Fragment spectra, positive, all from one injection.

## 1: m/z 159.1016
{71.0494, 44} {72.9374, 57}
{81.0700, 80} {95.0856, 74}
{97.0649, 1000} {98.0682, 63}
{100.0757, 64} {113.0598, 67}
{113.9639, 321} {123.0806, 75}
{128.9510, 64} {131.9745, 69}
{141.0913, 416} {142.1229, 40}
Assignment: C8H15O3+; most likely C8H14O3 as [M+H]+. No structure assigned. Retention 0.7 min.
Peak formulas, by exact mass: 141.0913: C8H13O2+ loss of H2O | 123.0806: C8H11O+ loss of 2 H2O | 113.0598: C6H9O2+ loss of C2H6O | 97.0649: C6H9O+ loss of C2H6O2 | 95.0856: C7H11+ loss of CH2O2 + H2O | 81.0700: C6H9+ loss of C2H6O3 | 71.0494: C4H7O+ loss of C4H8O2

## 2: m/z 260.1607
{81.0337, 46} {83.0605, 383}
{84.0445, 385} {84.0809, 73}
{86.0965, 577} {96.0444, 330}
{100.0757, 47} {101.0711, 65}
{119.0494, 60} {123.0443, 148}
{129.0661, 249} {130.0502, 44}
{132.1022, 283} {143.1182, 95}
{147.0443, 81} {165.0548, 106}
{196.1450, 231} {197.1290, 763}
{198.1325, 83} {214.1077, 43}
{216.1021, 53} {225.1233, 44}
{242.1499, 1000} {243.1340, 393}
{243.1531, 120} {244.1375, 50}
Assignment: C11H22N3O4+; most likely C11H21N3O4 as [M+H]+. No structure assigned. Class: Carboxylic acids and derivatives. Retention 0.5 min.
Peak formulas, by exact mass: 243.1340: C11H19N2O4+ loss of NH3 | 242.1499: C11H20N3O3+ loss of H2O | 225.1233: C11H17N2O3+ loss of H2O + NH3 | 214.1077: C10H16NO4+ loss of CH6N2 | 197.1290: C10H17N2O2+ loss of CH5NO2 | 196.1450: C10H18N3O+ loss of CH2O2 + H2O | 143.1182: C7H15N2O+ | 132.1022: C6H14NO2+ | 130.0502: C5H8NO3+ | 129.0661: C5H9N2O2+ | 123.0443: C7H7O2+ | 119.0494: C8H7O+ | 101.0711: C4H9N2O+ | 100.0757: C5H10NO+ | 96.0444: C5H6NO+ | 86.0965: C5H12N+ | 84.0809: C5H10N+ | 84.0445: C4H6NO+ | 83.0605: C4H7N2+ | 81.0337: C5H5O+
Ranked candidates for C11H21N3O4 [M+H]+: Gln-Ile, CCC(C)C(NC(=O)C(N)CCC(N)=O)C(=O)O (0.10) | Gln-Leu, CC(C)CC(NC(=O)C(N)CCC(N)=O)C(=O)O (0.06) | something else (0.84)

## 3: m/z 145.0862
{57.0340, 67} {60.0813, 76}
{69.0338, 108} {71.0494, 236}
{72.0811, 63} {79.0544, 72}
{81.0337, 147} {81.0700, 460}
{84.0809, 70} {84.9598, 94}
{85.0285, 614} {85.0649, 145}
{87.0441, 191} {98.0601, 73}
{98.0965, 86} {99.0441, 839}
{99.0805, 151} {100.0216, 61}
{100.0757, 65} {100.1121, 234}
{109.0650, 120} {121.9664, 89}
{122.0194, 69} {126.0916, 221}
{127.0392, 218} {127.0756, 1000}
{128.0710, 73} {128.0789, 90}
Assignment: C7H13O3+; most likely C7H12O3 as [M+H]+. No structure assigned. Retention 0.7 min.
Peak formulas, by exact mass: 127.0756: C7H11O2+ loss of H2O | 109.0650: C7H9O+ loss of 2 H2O | 99.0805: C6H11O+ loss of CH2O2 | 99.0441: C5H7O2+ loss of C2H6O | 87.0441: C4H7O2+ loss of C3H6O | 85.0649: C5H9O+ loss of C2H4O2 | 85.0285: C4H5O2+ loss of C3H8O | 81.0700: C6H9+ loss of CH2O2 + H2O | 81.0337: C5H5O+ loss of C2H8O2 | 79.0544: C6H7+ loss of CH6O3 | 71.0494: C4H7O+ loss of C3H6O2 | 69.0338: C4H5O+ loss of C3H8O2 | 57.0340: C3H5O+ loss of C4H8O2
Ranked candidates for C7H12O3 [M+H]+: 3-(oxolan-2-yl)propanoic acid, O=C(O)CCC1CCCO1 (0.06) | 5-(2-hydroxypropyl)oxolan-2-one, CC(O)CC1CCC(=O)O1 (0.04) | something else (0.90)

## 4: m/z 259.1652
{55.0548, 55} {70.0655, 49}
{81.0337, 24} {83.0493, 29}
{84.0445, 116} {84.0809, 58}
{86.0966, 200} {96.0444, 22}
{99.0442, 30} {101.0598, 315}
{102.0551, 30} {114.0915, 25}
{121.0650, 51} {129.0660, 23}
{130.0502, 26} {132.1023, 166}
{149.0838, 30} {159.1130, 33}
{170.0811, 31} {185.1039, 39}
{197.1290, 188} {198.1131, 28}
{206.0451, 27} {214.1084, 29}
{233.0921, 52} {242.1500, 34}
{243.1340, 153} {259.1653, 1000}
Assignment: The ion is C12H23N2O4+. Class: Carboxylic acids and derivatives. Retention 0.7 min.
Peak formulas, by exact mass: 259.1653: C12H23N2O4+ (precursor) | 243.1340: C11H19N2O4+ loss of CH4 | 214.1084: C10H16NO4+ loss of C2H7N | 198.1131: C10H16NO3+ loss of C2H7NO | 197.1290: C10H17N2O2+ loss of C2H6O2 | 170.0811: C8H12NO3+ loss of C4H11NO | 159.1130: C7H15N2O2+ | 132.1023: C6H14NO2+ | 130.0502: C5H8NO3+ | 129.0660: C5H9N2O2+ | 121.0650: C8H9O+ | 114.0915: C6H12NO+ | 102.0551: C4H8NO2+ | 101.0598: C5H9O2+ | 99.0442: C5H7O2+ | 96.0444: C5H6NO+ | 86.0966: C5H12N+ | 84.0809: C5H10N+ | 84.0445: C4H6NO+ | 83.0493: C5H7O+ | 81.0337: C5H5O+ | 70.0655: C4H8N+ | 55.0548: C4H7+

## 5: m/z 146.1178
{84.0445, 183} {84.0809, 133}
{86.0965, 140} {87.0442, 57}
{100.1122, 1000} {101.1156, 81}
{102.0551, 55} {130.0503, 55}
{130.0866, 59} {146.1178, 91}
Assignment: The ion is C7H16NO2+. Class: Carboxylic acids and derivatives. Retention 0.8 min.
Peak formulas, by exact mass: 146.1178: C7H16NO2+ (precursor) | 130.0866: C6H12NO2+ loss of CH4 | 102.0551: C4H8NO2+ loss of C3H8 | 100.1122: C6H14N+ loss of CH2O2 | 87.0442: C4H7O2+ loss of C3H9N | 86.0965: C5H12N+ loss of C2H4O2 | 84.0809: C5H10N+ loss of C2H6O2 | 84.0445: C4H6NO+ loss of C3H10O

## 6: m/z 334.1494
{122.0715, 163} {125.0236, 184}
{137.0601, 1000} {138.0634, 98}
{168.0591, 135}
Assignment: C14H24NO8+; most likely C14H20O8 as [M+NH4]+. No structure assigned. Class: Organooxygen compounds. Retention 0.6 min.
Peak formulas, by exact mass: 137.0601: C8H9O2+ | 125.0236: C6H5O3+
Ranked candidates for C14H20O8 [M+NH4]+: vanilloloside, COc1cc(CO)ccc1OC1OC(CO)C(O)C(O)C1O (0.15) | something else (0.85)

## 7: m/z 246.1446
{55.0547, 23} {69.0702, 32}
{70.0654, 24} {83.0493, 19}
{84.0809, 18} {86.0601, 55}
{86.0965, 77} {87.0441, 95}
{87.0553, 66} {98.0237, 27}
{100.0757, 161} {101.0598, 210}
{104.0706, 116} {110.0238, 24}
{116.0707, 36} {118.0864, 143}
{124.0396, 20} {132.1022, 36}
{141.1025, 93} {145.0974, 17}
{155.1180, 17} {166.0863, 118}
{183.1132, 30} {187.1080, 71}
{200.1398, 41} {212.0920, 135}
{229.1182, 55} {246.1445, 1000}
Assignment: C10H20N3O4+; most likely C10H19N3O4 as [M+H]+. No structure assigned. Class: Carboxylic acids and derivatives. Retention 0.6 min.
Peak formulas, by exact mass: 246.1445: C10H20N3O4+ (precursor) | 229.1182: C10H17N2O4+ loss of NH3 | 200.1398: C9H18N3O2+ loss of CH2O2 | 187.1080: C8H15N2O3+ loss of C2H5NO | 183.1132: C9H15N2O2+ loss of CH5NO2 | 166.0863: C9H12NO2+ loss of CH8N2O2 | 155.1180: C8H15N2O+ loss of C2H5NO3 | 145.0974: C6H13N2O2+ | 141.1025: C7H13N2O+ | 132.1022: C6H14NO2+ | 124.0396: C6H6NO2+ | 118.0864: C5H12NO2+ | 116.0707: C5H10NO2+ | 110.0238: C5H4NO2+ | 104.0706: C4H10NO2+ | 101.0598: C5H9O2+ | 100.0757: C5H10NO+ | 98.0237: C4H4NO2+ | 87.0553: C3H7N2O+ | 87.0441: C4H7O2+ | 86.0965: C5H12N+ | 86.0601: C4H8NO+ | 84.0809: C5H10N+ | 83.0493: C5H7O+ | 70.0654: C4H8N+ | 69.0702: C5H9+ | 55.0547: C4H7+
Ranked candidates for C10H19N3O4 [M+H]+: Asparaginyl-Isoleucine, CCC(C)C(NC(=O)C(N)CC(N)=O)C(=O)O (0.06) | Asn-Leu, CC(C)CC(NC(=O)C(N)CC(N)=O)C(=O)O (0.05) | something else (0.89)

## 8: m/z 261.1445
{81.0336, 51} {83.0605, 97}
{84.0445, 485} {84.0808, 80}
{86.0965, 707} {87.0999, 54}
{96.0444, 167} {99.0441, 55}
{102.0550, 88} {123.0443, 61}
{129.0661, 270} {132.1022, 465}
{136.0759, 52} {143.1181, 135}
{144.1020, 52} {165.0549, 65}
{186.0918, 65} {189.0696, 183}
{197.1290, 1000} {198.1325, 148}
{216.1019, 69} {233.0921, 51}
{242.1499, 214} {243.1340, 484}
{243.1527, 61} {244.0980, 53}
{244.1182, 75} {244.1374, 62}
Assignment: C11H21N2O5+; most likely C11H20N2O5 as [M+H]+. No structure assigned. Class: Carboxylic acids and derivatives. Retention 0.6 min.
Peak formulas, by exact mass: 244.1182: C11H18NO5+ loss of NH3 | 243.1340: C11H19N2O4+ loss of H2O | 197.1290: C10H17N2O2+ loss of CH2O2 + H2O | 165.0549: C9H9O3+ loss of C2H12N2O2 | 144.1020: C7H14NO2+ | 143.1181: C7H15N2O+ | 136.0759: C8H10NO+ | 132.1022: C6H14NO2+ | 129.0661: C5H9N2O2+ | 123.0443: C7H7O2+ | 102.0550: C4H8NO2+ | 99.0441: C5H7O2+ | 96.0444: C5H6NO+ | 86.0965: C5H12N+ | 84.0808: C5H10N+ | 84.0445: C4H6NO+ | 83.0605: C4H7N2+ | 81.0336: C5H5O+
Ranked candidates for C11H20N2O5 [M+H]+: glutamylisoleucine, CCC(C)C(NC(=O)C(N)CCC(=O)O)C(=O)O (0.43) | Glu-Leu, CC(C)CC(NC(=O)C(N)CCC(=O)O)C(=O)O (0.03) | gamma-Glu-Ile, CCC(C)C(NC(=O)CCC(N)C(=O)O)C(=O)O (0.03) | something else (0.51)

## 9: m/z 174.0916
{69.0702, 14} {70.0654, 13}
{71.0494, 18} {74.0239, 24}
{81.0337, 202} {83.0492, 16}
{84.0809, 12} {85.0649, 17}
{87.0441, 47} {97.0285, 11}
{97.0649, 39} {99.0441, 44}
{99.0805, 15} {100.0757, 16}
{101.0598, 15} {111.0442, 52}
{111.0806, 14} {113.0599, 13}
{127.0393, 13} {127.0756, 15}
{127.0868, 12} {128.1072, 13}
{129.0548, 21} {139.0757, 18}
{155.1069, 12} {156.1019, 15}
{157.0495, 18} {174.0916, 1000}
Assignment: The ion is C11H12NO+. Retention 0.6 min.
Peak formulas, by exact mass: 174.0916: C11H12NO+ (precursor) | 97.0649: C6H9O+ loss of C5H3N | 85.0649: C5H9O+ loss of C6H3N | 83.0492: C5H7O+ loss of C6H5N | 81.0337: C5H5O+ loss of C6H7N | 71.0494: C4H7O+ | 70.0654: C4H8N+ | 69.0702: C5H9+

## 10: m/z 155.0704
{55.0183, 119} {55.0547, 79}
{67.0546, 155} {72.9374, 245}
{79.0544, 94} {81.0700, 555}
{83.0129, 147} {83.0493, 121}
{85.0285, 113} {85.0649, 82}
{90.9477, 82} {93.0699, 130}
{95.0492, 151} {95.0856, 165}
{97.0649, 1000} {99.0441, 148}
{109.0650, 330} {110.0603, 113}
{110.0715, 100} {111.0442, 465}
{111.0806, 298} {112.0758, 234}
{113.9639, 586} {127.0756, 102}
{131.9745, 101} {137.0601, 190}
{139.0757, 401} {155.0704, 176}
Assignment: The ion is C8H11O3+. Retention 0.8 min.
Peak formulas, by exact mass: 155.0704: C8H11O3+ (precursor) | 137.0601: C8H9O2+ loss of H2O | 127.0756: C7H11O2+ loss of CO | 111.0806: C7H11O+ loss of CO2 | 111.0442: C6H7O2+ loss of C2H4O | 109.0650: C7H9O+ loss of CH2O2 | 99.0441: C5H7O2+ loss of C3H4O | 97.0649: C6H9O+ loss of C2H2O2 | 95.0492: C6H7O+ loss of C2H4O2 | 93.0699: C7H9+ loss of CH2O3 | 85.0649: C5H9O+ loss of C3H2O2 | 85.0285: C4H5O2+ loss of C4H6O | 83.0493: C5H7O+ loss of C3H4O2 | 83.0129: C4H3O2+ loss of C4H8O | 81.0700: C6H9+ loss of C2H2O3 | 79.0544: C6H7+ loss of C2H4O3 | 67.0546: C5H7+ loss of C3H4O3 | 55.0547: C4H7+ | 55.0183: C3H3O+

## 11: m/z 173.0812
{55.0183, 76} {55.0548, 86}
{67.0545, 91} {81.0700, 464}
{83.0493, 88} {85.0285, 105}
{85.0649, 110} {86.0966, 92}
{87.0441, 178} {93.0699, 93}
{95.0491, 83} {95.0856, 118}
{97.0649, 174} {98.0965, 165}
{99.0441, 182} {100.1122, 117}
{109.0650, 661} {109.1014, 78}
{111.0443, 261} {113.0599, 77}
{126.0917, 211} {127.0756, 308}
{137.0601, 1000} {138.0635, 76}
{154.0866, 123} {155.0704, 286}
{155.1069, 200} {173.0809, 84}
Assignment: The ion is C8H13O4+. Retention 0.8 min.
Peak formulas, by exact mass: 173.0809: C8H13O4+ (precursor) | 155.0704: C8H11O3+ loss of H2O | 137.0601: C8H9O2+ loss of 2 H2O | 127.0756: C7H11O2+ loss of CH2O2 | 113.0599: C6H9O2+ loss of C2H4O2 | 111.0443: C6H7O2+ loss of C2H6O2 | 109.0650: C7H9O+ loss of CH2O2 + H2O | 99.0441: C5H7O2+ loss of C3H6O2 | 97.0649: C6H9O+ loss of C2H4O3 | 95.0856: C7H11+ loss of CH2O4 | 95.0491: C6H7O+ loss of C2H6O3 | 93.0699: C7H9+ loss of CH4O4 | 87.0441: C4H7O2+ loss of C4H6O2 | 85.0649: C5H9O+ loss of C3H4O3 | 85.0285: C4H5O2+ loss of C4H8O2 | 83.0493: C5H7O+ loss of C3H6O3 | 81.0700: C6H9+ loss of C2H4O4 | 67.0545: C5H7+ | 55.0548: C4H7+ | 55.0183: C3H3O+

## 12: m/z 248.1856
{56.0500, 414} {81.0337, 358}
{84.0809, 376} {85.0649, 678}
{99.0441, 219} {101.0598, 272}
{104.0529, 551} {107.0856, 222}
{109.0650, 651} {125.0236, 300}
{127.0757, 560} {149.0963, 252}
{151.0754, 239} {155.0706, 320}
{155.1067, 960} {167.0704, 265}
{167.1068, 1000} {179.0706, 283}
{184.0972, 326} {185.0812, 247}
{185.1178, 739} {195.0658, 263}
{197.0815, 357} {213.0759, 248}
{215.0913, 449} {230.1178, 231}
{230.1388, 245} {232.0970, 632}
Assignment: The ion is C12H26NO4+. Retention 0.7 min.
Peak formulas, by exact mass: 185.1178: C10H17O3+ loss of C2H9NO | 167.1068: C10H15O2+ loss of C2H11NO2 | 155.1067: C9H15O2+ loss of C3H11NO2 | 149.0963: C10H13O+ loss of C2H13NO3 | 127.0757: C7H11O2+ | 109.0650: C7H9O+ | 107.0856: C8H11+ | 101.0598: C5H9O2+ | 99.0441: C5H7O2+ | 85.0649: C5H9O+ | 81.0337: C5H5O+

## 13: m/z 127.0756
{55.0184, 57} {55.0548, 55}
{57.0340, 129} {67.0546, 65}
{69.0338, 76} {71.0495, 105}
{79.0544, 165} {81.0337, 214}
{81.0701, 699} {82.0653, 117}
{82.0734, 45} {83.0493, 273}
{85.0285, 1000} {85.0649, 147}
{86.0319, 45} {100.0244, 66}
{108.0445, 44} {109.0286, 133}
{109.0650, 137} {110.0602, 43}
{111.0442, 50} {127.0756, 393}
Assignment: The ion is C7H11O2+. Retention 0.6 min.
Peak formulas, by exact mass: 127.0756: C7H11O2+ (precursor) | 111.0442: C6H7O2+ loss of CH4 | 109.0650: C7H9O+ loss of H2O | 85.0649: C5H9O+ loss of C2H2O | 85.0285: C4H5O2+ loss of C3H6 | 83.0493: C5H7O+ loss of C2H4O | 81.0701: C6H9+ loss of CH2O2 | 81.0337: C5H5O+ loss of C2H6O | 79.0544: C6H7+ loss of CH4O2 | 71.0495: C4H7O+ loss of C3H4O | 69.0338: C4H5O+ loss of C3H6O | 67.0546: C5H7+ loss of C2H4O2 | 57.0340: C3H5O+ loss of C4H6O | 55.0548: C4H7+ loss of C3H4O2 | 55.0184: C3H3O+ loss of C4H8O

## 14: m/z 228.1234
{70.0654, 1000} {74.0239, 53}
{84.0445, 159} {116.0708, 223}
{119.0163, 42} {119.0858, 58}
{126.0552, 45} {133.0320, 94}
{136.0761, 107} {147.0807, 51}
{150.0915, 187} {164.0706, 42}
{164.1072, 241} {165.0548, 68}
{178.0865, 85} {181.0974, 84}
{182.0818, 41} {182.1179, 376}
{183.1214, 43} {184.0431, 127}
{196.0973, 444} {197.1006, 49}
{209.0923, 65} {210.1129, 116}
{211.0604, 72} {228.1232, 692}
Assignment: C11H18NO4+; most likely C11H17NO4 as [M+H]+. No structure assigned. Class: Carboxylic acids and derivatives. Retention 0.6 min.
Peak formulas, by exact mass: 228.1232: C11H18NO4+ (precursor) | 210.1129: C11H16NO3+ loss of H2O | 196.0973: C10H14NO3+ loss of CH4O | 182.1179: C10H16NO2+ loss of CH2O2 | 182.0818: C9H12NO3+ loss of C2H6O | 178.0865: C10H12NO2+ loss of CH6O2 | 165.0548: C9H9O3+ loss of C2H9NO | 164.1072: C10H14NO+ loss of CH2O2 + H2O | 164.0706: C9H10NO2+ loss of C2H8O2 | 150.0915: C9H12NO+ loss of C2H6O3 | 147.0807: C10H11O+ loss of CH7NO3 | 136.0761: C8H10NO+ loss of C3H8O3 | 126.0552: C6H8NO2+ | 119.0858: C9H11+ | 116.0708: C5H10NO2+ | 84.0445: C4H6NO+ | 74.0239: C2H4NO2+ | 70.0654: C4H8N+

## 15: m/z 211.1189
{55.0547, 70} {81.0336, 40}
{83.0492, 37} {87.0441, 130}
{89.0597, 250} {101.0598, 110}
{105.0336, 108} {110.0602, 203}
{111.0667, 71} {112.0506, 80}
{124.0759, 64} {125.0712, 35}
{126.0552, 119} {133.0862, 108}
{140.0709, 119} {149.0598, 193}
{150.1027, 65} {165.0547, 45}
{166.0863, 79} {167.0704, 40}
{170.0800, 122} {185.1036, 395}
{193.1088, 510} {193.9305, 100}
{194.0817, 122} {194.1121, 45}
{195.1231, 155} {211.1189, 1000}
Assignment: C9H15N4O2+; most likely C9H14N4O2 as [M+H]+. No structure assigned. Retention 0.6 min.
Peak formulas, by exact mass: 211.1189: C9H15N4O2+ (precursor) | 193.1088: C9H13N4O+ loss of H2O | 185.1036: C7H13N4O2+ loss of C2H2 | 170.0800: C6H10N4O2+• | 150.1027: C8H12N3+ loss of CH3NO2 | 140.0709: C7H10NO2+ loss of C2H5N3 | 126.0552: C6H8NO2+ loss of C3H7N3 | 125.0712: C6H9N2O+ loss of C3H6N2O | 124.0759: C7H10NO+ loss of C2H5N3O | 112.0506: C4H6N3O+ loss of C5H9NO | 111.0667: C4H7N4+ | 110.0602: C6H8NO+ | 105.0336: C7H5O+ | 101.0598: C5H9O2+ | 87.0441: C4H7O2+ | 83.0492: C5H7O+ | 81.0336: C5H5O+ | 55.0547: C4H7+

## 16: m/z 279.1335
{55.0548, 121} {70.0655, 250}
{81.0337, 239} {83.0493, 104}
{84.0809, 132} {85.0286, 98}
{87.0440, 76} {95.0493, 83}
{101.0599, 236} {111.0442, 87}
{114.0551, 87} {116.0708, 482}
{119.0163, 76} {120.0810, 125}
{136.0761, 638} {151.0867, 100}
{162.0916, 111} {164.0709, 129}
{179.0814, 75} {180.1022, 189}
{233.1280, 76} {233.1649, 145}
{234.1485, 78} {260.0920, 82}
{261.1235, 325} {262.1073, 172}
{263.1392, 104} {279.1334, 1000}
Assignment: C14H19N2O4+; most likely C14H18N2O4 as [M+H]+. No structure assigned. Class: Carboxylic acids and derivatives. Retention 0.7 min.
Peak formulas, by exact mass: 279.1334: C14H19N2O4+ (precursor) | 262.1073: C14H16NO4+ loss of NH3 | 261.1235: C14H17N2O3+ loss of H2O | 233.1280: C13H17N2O2+ loss of CH2O2 | 180.1022: C10H14NO2+ loss of C4H5NO2 | 179.0814: C9H11N2O2+ | 164.0709: C9H10NO2+ | 162.0916: C10H12NO+ | 151.0867: C8H11N2O+ | 136.0761: C8H10NO+ | 120.0810: C8H10N+ | 116.0708: C5H10NO2+ | 114.0551: C5H8NO2+ | 111.0442: C6H7O2+ | 101.0599: C5H9O2+ | 95.0493: C6H7O+ | 87.0440: C4H7O2+ | 85.0286: C4H5O2+ | 84.0809: C5H10N+ | 83.0493: C5H7O+ | 81.0337: C5H5O+ | 70.0655: C4H8N+ | 55.0548: C4H7+
Ranked candidates for C14H18N2O4 [M+H]+: tyrosyl-proline, NC(Cc1ccc(O)cc1)C(=O)N1CCCC1C(=O)O (0.19) | something else (0.81)

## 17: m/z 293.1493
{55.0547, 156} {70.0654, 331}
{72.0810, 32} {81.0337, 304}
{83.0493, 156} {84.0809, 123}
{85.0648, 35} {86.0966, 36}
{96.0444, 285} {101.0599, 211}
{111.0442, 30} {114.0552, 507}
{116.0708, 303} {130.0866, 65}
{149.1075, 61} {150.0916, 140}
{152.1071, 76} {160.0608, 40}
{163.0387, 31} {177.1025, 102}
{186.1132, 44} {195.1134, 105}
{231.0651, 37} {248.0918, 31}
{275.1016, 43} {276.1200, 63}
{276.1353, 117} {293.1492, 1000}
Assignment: Tentative composition C15H21N2O4+. Another ion of the same compound would help confirm this. Retention 0.7 min.
Peak formulas, by exact mass: 293.1492: C15H21N2O4+ (precursor) | 248.0918: C13H14NO4+ loss of C2H7N | 195.1134: C10H15N2O2+ loss of C5H6O2 | 186.1132: C9H16NO3+ | 177.1025: C10H13N2O+ | 163.0387: C9H7O3+ | 160.0608: C6H10NO4+ | 152.1071: C9H14NO+ | 150.0916: C9H12NO+ | 149.1075: C9H13N2+ | 130.0866: C6H12NO2+ | 116.0708: C5H10NO2+ | 114.0552: C5H8NO2+ | 111.0442: C6H7O2+ | 101.0599: C5H9O2+ | 96.0444: C5H6NO+ | 86.0966: C5H12N+ | 85.0648: C5H9O+ | 84.0809: C5H10N+ | 83.0493: C5H7O+ | 81.0337: C5H5O+ | 72.0810: C4H10N+ | 70.0654: C4H8N+ | 55.0547: C4H7+

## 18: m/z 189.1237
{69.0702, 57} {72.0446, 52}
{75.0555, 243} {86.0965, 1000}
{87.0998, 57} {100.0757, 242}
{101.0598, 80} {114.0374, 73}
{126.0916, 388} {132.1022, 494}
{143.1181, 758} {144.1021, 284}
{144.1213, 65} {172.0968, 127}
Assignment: The ion is C8H17N2O3+. Class: Carboxylic acids and derivatives. Retention 0.6 min.
Peak formulas, by exact mass: 172.0968: C8H14NO3+ loss of NH3 | 144.1021: C7H14NO2+ loss of CH3NO | 143.1181: C7H15N2O+ loss of CH2O2 | 132.1022: C6H14NO2+ loss of C2H3NO | 126.0916: C7H12NO+ loss of CH5NO2 | 101.0598: C5H9O2+ loss of C3H8N2O | 100.0757: C5H10NO+ loss of C3H7NO2 | 86.0965: C5H12N+ | 75.0555: C2H7N2O+ | 72.0446: C3H6NO+ | 69.0702: C5H9+

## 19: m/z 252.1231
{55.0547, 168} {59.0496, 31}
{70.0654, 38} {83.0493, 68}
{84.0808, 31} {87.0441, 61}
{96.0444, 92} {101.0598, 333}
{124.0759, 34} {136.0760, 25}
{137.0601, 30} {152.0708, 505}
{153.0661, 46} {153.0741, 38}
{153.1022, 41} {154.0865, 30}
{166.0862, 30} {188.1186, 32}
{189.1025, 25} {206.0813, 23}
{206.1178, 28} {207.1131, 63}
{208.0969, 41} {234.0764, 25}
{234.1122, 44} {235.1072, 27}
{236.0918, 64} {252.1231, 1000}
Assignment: The ion is C13H18NO4+. Retention 0.6 min.
Peak formulas, by exact mass: 252.1231: C13H18NO4+ (precursor) | 236.0918: C12H14NO4+ loss of CH4 | 234.1122: C13H16NO3+ loss of H2O | 208.0969: C11H14NO3+ loss of C2H4O | 206.1178: C12H16NO2+ loss of CH2O2 | 206.0813: C11H12NO3+ loss of C2H6O | 166.0862: C9H12NO2+ loss of C4H6O2 | 154.0865: C8H12NO2+ loss of C5H6O2 | 152.0708: C8H10NO2+ | 137.0601: C8H9O2+ | 136.0760: C8H10NO+ | 124.0759: C7H10NO+ | 101.0598: C5H9O2+ | 96.0444: C5H6NO+ | 87.0441: C4H7O2+ | 84.0808: C5H10N+ | 83.0493: C5H7O+ | 70.0654: C4H8N+ | 59.0496: C3H7O+ | 55.0547: C4H7+

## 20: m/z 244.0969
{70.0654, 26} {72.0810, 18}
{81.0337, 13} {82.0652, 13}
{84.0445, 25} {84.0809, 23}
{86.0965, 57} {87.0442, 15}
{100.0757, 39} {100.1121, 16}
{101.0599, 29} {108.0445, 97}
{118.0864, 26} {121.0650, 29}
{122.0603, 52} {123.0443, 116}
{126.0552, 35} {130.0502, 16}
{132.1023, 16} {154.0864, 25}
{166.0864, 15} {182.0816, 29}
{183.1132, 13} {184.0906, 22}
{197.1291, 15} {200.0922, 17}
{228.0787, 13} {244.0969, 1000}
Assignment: Tentative composition C14H14NO3+. Retention 0.6 min.
Peak formulas, by exact mass: 244.0969: C14H14NO3+ (precursor) | 228.0787: C14H12O3+• | 130.0502: C5H8NO3+ | 126.0552: C6H8NO2+ | 123.0443: C7H7O2+ | 122.0603: C7H8NO+ | 121.0650: C8H9O+ | 108.0445: C6H6NO+ | 101.0599: C5H9O2+ | 87.0442: C4H7O2+ | 84.0445: C4H6NO+ | 82.0652: C5H8N+ | 81.0337: C5H5O+ | 70.0654: C4H8N+

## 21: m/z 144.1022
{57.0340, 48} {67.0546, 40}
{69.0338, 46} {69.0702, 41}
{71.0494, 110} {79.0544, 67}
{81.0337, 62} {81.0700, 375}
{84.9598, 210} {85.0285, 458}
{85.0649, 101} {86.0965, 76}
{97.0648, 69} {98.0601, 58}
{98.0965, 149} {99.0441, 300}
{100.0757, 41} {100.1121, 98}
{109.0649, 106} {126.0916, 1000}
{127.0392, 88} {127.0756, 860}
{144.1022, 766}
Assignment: The ion is C7H14NO2+. Co-elutes with scan 18, which gives this ion as a fragment: possibly formed in the source. Retention 0.6 min.
Peak formulas, by exact mass: 144.1022: C7H14NO2+ (precursor) | 127.0756: C7H11O2+ loss of NH3 | 126.0916: C7H12NO+ loss of H2O | 109.0649: C7H9O+ loss of H2O + NH3 | 100.1121: C6H14N+ loss of CO2 | 100.0757: C5H10NO+ loss of C2H4O | 99.0441: C5H7O2+ loss of C2H7N | 98.0965: C6H12N+ loss of CH2O2 | 98.0601: C5H8NO+ loss of C2H6O | 97.0648: C6H9O+ loss of CH5NO | 86.0965: C5H12N+ loss of C2H2O2 | 85.0649: C5H9O+ loss of C2H5NO | 85.0285: C4H5O2+ loss of C3H9N | 81.0700: C6H9+ loss of CH5NO2 | 81.0337: C5H5O+ loss of C2H9NO | 79.0544: C6H7+ loss of CH7NO2 | 71.0494: C4H7O+ loss of C3H7NO | 69.0702: C5H9+ loss of C2H5NO2 | 69.0338: C4H5O+ loss of C3H9NO | 67.0546: C5H7+ loss of C2H7NO2 | 57.0340: C3H5O+ loss of C4H9NO

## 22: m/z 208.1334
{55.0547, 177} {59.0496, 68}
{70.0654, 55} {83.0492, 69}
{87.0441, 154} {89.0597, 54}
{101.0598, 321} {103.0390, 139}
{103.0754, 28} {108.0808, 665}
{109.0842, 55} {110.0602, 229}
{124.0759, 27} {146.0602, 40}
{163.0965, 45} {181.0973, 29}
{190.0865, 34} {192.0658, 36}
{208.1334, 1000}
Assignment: The ion is C12H18NO2+. Retention 0.6 min.
Peak formulas, by exact mass: 208.1334: C12H18NO2+ (precursor) | 146.0602: C9H8NO+ loss of C3H10O | 124.0759: C7H10NO+ loss of C5H8O | 110.0602: C6H8NO+ loss of C6H10O | 108.0808: C7H10N+ | 103.0754: C5H11O2+ | 101.0598: C5H9O2+ | 87.0441: C4H7O2+ | 83.0492: C5H7O+ | 70.0654: C4H8N+ | 59.0496: C3H7O+ | 55.0547: C4H7+

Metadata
Organism or sample type: Homo sapiens
MS platform: Q Exactive
Study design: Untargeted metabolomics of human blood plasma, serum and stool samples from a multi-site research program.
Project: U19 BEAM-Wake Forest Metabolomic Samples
Keywords: Serum, Plasma, Fecal
MassIVE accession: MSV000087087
